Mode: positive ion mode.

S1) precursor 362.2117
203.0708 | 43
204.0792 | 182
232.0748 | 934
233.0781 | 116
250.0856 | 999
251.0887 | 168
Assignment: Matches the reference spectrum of Octocrylene. Formula C24H27NO2, ion [M+H]+, structure CCCCC(CC)COC(=O)C(C#N)=C(c1ccccc1)c1ccccc1. It comes off at 5.2 min.
Annotated peaks: 250.0856 C16H12NO2+; 232.0748 C16H10NO+; 204.0792 C15H10N+

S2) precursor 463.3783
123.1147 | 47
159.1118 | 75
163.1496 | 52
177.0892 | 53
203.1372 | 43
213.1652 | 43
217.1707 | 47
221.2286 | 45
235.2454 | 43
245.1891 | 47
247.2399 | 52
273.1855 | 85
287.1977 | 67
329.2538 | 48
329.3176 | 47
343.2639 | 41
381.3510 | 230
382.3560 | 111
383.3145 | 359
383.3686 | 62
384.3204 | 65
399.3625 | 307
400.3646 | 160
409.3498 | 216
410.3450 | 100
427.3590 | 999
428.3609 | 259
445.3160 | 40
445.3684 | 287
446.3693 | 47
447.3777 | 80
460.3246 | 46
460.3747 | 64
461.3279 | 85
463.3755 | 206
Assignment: Ion formula C29H51O4+; adduct and structure open. Class: Steroids and steroid derivatives. Confidence 0.99. It comes off at 5.8 min.
Annotated peaks: 463.3755 C29H51O4+ (precursor); 445.3684 C29H49O3+ loss of H2O; 427.3590 C29H47O2+ loss of 2 H2O; 399.3625 C28H47O+ loss of CH2O2 + H2O; 383.3686 C28H47+ loss of CH4O4; 383.3145 C23H43O4+ loss of C6H8; 381.3510 C28H45+ loss of CH6O4; 329.3176 C24H41+; 247.2399 C18H31+; 245.1891 C17H25O+; 177.0892 C11H13O2+; 123.1147 C9H15+

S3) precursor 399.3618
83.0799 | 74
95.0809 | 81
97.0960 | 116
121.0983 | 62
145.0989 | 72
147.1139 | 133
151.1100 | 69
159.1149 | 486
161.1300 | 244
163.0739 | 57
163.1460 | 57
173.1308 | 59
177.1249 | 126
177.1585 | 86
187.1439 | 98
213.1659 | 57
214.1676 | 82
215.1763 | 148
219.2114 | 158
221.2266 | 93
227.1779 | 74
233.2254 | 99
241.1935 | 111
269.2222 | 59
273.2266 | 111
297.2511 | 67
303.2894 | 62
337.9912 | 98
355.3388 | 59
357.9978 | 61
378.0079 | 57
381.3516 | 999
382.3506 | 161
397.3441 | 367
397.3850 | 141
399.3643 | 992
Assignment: Ion formula C28H47O+; adduct and structure open. Class: Steroids and steroid derivatives. Confidence 0.92. It comes off at 5.8 min.
Annotated peaks: 399.3643 C28H47O+ (precursor); 381.3516 C28H45+ loss of H2O; 241.1935 C18H25+; 233.2254 C17H29+; 227.1779 C17H23+; 221.2266 C16H29+; 219.2114 C16H27+; 215.1763 C16H23+; 177.1249 C12H17O+; 173.1308 C13H17+; 163.1460 C12H19+; 159.1149 C12H15+; 151.1100 C10H15O+; 145.0989 C11H13+
Chance of each structure for C28H46O [M+H]+: 19-methyl-9,10-seco-5,7,10(19)-cholestatrien-3-ol, CC=C1CCC(O)CC1=CC=C1CCCC2(C)C1CCC2C(C)CCCC(C)C, p=0.14; ergosta-5,7-dien-3betabeta-ol, CC(C)C(C)CCC(C)C1CCC2C3=CC=C4CC(O)CCC4(C)C3CCC21C, p=0.13; 22-Dihydroergocalciferol, C=C1CCC(O)CC1=CC=C1CCCC2(C)C1CCC2C(C)CCC(C)C(C)C, p=0.11; something else, p=0.62

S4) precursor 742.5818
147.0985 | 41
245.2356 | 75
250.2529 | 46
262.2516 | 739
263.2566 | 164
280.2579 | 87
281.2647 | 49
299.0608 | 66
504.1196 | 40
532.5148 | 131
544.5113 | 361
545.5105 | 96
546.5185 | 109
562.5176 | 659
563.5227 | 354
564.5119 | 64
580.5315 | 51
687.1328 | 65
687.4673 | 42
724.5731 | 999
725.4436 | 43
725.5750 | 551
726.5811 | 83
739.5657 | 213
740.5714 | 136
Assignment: C42H80NO9+; most likely C42H79NO9 as [M+H]+. No structure assigned. Confidence 0.96. It comes off at 6.5 min.
Annotated peaks: 724.5731 C42H78NO8+ loss of H2O; 580.5315 C36H70NO4+; 564.5119 C39H66NO+; 562.5176 C36H68NO3+; 544.5113 C36H66NO2+; 262.2516 C18H32N+; 250.2529 C17H32N+

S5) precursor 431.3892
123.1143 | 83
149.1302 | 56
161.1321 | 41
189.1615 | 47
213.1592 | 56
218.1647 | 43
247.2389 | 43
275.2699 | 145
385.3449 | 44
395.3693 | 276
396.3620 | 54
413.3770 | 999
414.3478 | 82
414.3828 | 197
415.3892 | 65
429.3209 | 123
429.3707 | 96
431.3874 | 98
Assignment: C29H51O2+; most likely C29H50O2 as [M+H]+. No structure assigned. Confidence 0.82. It comes off at 5.7 min.
Annotated peaks: 431.3874 C29H51O2+ (precursor); 413.3770 C29H49O+ loss of H2O; 395.3693 C29H47+ loss of 2 H2O; 385.3449 C27H45O+ loss of C2H6O; 275.2699 C20H35+; 247.2389 C18H31+; 189.1615 C14H21+; 161.1321 C12H17+; 149.1302 C11H17+
Chance of each structure for C29H50O2 [M+H]+: CCC(CCC(C)C1CCC2C3CC=C4CC(O)CCC4(C)C3CC(O)C12C)C(C)C, p=0.08; Ikshusterol, CCC(CCC(C)C1CCC2C3C(O)C=C4CC(O)CCC4(C)C3CCC12C)C(C)C, p=0.06; Stigmast-4-ene-3,6-diol, CCC(CCC(C)C1CCC2C3CC(O)C4=CC(O)CCC4(C)C3CCC12C)C(C)C, p=0.06; CC(C)CCCC(C)C1C(O)CC2C3CC=C4C(C)(C)C(O)CCC4(C)C3CCC21C, p=0.05; CCC(CCC(C)C1CCC2C3CCC4CC(O)CCC4(C)C34OC4CC12C)C(C)C, p=0.03; something else, p=0.72

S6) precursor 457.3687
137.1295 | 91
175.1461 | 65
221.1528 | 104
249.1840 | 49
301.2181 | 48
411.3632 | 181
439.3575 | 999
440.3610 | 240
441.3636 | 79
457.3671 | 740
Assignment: Ion formula C30H49O3+; adduct and structure open. Confidence 1.00. It comes off at 5.8 min.
Annotated peaks: 457.3671 C30H49O3+ (precursor); 439.3575 C30H47O2+ loss of H2O; 411.3632 C29H47O+ loss of CH2O2; 301.2181 C20H29O2+; 249.1840 C16H25O2+; 221.1528 C14H21O2+; 175.1461 C13H19+

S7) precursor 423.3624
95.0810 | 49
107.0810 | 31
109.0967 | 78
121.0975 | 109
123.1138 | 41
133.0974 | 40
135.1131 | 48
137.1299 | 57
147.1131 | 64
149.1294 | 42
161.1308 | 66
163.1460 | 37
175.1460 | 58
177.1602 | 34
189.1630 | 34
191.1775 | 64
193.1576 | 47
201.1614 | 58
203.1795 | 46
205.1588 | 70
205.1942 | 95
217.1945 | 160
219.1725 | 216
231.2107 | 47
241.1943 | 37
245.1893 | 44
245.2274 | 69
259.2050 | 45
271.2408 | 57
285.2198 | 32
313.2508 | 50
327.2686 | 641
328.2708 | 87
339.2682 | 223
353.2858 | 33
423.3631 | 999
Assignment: Ion formula probably C30H47O+. Confidence 0.88. It comes off at 6.0 min.
Annotated peaks: 423.3631 C30H47O+ (precursor); 353.2858 C25H37O+ loss of C5H10; 339.2682 C24H35O+ loss of C6H12; 327.2686 C23H35O+ loss of C7H12; 313.2508 C22H33O+; 285.2198 C20H29O+; 271.2408 C20H31+; 259.2050 C18H27O+; 245.2274 C18H29+; 245.1893 C17H25O+; 241.1943 C18H25+; 231.2107 C17H27+; 219.1725 C15H23O+; 217.1945 C16H25+; 205.1942 C15H25+; 205.1588 C14H21O+; 203.1795 C15H23+; 201.1614 C15H21+; 193.1576 C13H21O+; 191.1775 C14H23+; 189.1630 C14H21+; 175.1460 C13H19+; 163.1460 C12H19+; 161.1308 C12H17+

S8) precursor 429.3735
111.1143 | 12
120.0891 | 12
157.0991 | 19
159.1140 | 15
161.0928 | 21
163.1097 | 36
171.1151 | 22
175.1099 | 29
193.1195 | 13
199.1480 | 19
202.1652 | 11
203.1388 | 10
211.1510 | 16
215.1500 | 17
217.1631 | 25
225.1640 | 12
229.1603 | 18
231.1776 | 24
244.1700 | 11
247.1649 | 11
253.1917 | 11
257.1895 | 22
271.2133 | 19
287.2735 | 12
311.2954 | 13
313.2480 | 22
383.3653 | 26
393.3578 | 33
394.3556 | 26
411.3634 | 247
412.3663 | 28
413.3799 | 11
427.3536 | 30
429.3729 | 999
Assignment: Ion formula C29H49O2+; adduct and structure open. Confidence 0.94. It comes off at 6.1 min.
Annotated peaks: 429.3729 C29H49O2+ (precursor); 411.3634 C29H47O+ loss of H2O; 383.3653 C28H47+ loss of CH2O2; 313.2480 C22H33O+; 311.2954 C20H39O2+; 287.2735 C21H35+; 257.1895 C18H25O+; 225.1640 C17H21+; 199.1480 C15H19+; 193.1195 C12H17O2+; 175.1099 C12H15O+; 171.1151 C13H15+; 163.1097 C11H15O+; 157.0991 C12H13+

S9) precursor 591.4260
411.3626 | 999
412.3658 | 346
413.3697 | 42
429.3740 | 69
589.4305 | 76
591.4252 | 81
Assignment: C35H59O7+; most likely C35H58O7 as [M+H]+. No structure assigned. Confidence 0.95. It comes off at 5.3 min.
Annotated peaks: 591.4252 C35H59O7+ (precursor); 429.3740 C29H49O2+; 411.3626 C29H47O+
Chance of each structure for C35H58O7 [M+H]+: CCC(CCC(C)C1CCC2C3C(=O)C=C4CC(OC5OC(CO)C(O)C(O)C5O)CCC4(C)C3CCC12C)C(C)C, p=0.47; something else, p=0.53

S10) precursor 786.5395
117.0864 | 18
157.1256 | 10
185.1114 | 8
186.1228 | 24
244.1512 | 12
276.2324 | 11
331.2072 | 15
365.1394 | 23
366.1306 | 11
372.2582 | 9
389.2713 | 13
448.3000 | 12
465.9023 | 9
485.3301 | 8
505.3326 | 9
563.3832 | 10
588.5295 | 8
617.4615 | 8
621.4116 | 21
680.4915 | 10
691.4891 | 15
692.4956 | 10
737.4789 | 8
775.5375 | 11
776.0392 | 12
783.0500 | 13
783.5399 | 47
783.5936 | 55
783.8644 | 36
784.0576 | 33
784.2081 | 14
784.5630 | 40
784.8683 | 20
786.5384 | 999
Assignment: Not annotated. It comes off at 6.2 min.

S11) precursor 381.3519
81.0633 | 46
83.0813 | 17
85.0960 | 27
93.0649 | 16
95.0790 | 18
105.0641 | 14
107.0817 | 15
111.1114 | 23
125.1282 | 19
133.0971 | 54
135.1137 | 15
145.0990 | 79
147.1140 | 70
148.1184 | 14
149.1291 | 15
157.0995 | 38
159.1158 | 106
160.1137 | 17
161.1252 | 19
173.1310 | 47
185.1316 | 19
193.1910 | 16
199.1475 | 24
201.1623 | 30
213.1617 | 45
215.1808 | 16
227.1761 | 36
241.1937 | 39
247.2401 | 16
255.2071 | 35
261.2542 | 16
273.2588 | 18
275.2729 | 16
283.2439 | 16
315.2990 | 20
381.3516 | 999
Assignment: Ion formula C28H45+; adduct and structure open. Confidence 0.95. It comes off at 5.8 min.
Annotated peaks: 381.3516 C28H45+ (precursor); 275.2729 C20H35+; 273.2588 C20H33+; 261.2542 C19H33+; 255.2071 C19H27+; 247.2401 C18H31+; 241.1937 C18H25+; 227.1761 C17H23+; 215.1808 C16H23+; 213.1617 C16H21+; 201.1623 C15H21+; 199.1475 C15H19+; 185.1316 C14H17+; 173.1310 C13H17+; 159.1158 C12H15+; 157.0995 C12H13+; 145.0990 C11H13+

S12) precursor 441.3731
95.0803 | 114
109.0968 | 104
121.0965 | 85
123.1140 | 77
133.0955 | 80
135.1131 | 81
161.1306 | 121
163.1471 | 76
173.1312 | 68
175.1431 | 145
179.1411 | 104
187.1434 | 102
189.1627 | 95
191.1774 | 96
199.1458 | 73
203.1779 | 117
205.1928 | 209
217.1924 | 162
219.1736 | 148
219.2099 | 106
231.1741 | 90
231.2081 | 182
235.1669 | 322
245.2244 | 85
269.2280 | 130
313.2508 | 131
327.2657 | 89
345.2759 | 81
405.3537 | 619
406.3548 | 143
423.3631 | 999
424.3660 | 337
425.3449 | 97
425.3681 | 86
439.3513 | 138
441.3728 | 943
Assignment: Ion formula C30H49O2+; adduct and structure open. Confidence 1.00. It comes off at 5.5 min.
Annotated peaks: 441.3728 C30H49O2+ (precursor); 423.3631 C30H47O+ loss of H2O; 405.3537 C30H45+ loss of 2 H2O; 345.2759 C23H37O2+ loss of C7H12; 327.2657 C23H35O+; 313.2508 C22H33O+; 269.2280 C20H29+; 245.2244 C18H29+; 235.1669 C15H23O2+; 231.2081 C17H27+; 231.1741 C16H23O+; 219.2099 C16H27+; 219.1736 C15H23O+; 217.1924 C16H25+; 205.1928 C15H25+; 203.1779 C15H23+; 199.1458 C15H19+; 191.1774 C14H23+; 189.1627 C14H21+; 179.1411 C12H19O+; 173.1312 C13H17+; 163.1471 C12H19+; 161.1306 C12H17+

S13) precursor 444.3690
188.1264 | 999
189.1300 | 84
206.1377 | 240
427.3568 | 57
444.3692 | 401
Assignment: C25H50NO5+; most likely C25H49NO5 as [M+H]+. No structure assigned. Class: Fatty Acyls. Confidence 0.99. It comes off at 5.4 min.
Annotated peaks: 444.3692 C25H50NO5+ (precursor); 206.1377 C9H20NO4+; 188.1264 C9H18NO3+
Chance of each structure for C25H49NO5 [M+H]+: CCCCCCCCCCCCCCCC(=O)OCCCNC(=O)C(O)C(C)(C)CO (in silico), p=0.21; CCCCCCCCCCCCCCCC(=O)OCC(C)(C)C(O)C(=O)NCCCO, p=0.06; something else, p=0.73

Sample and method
Organism: Homo sapiens
Mass spectrometer: maXis
Material: skin
Clinical group: healthy
Study: DrugMetabolism
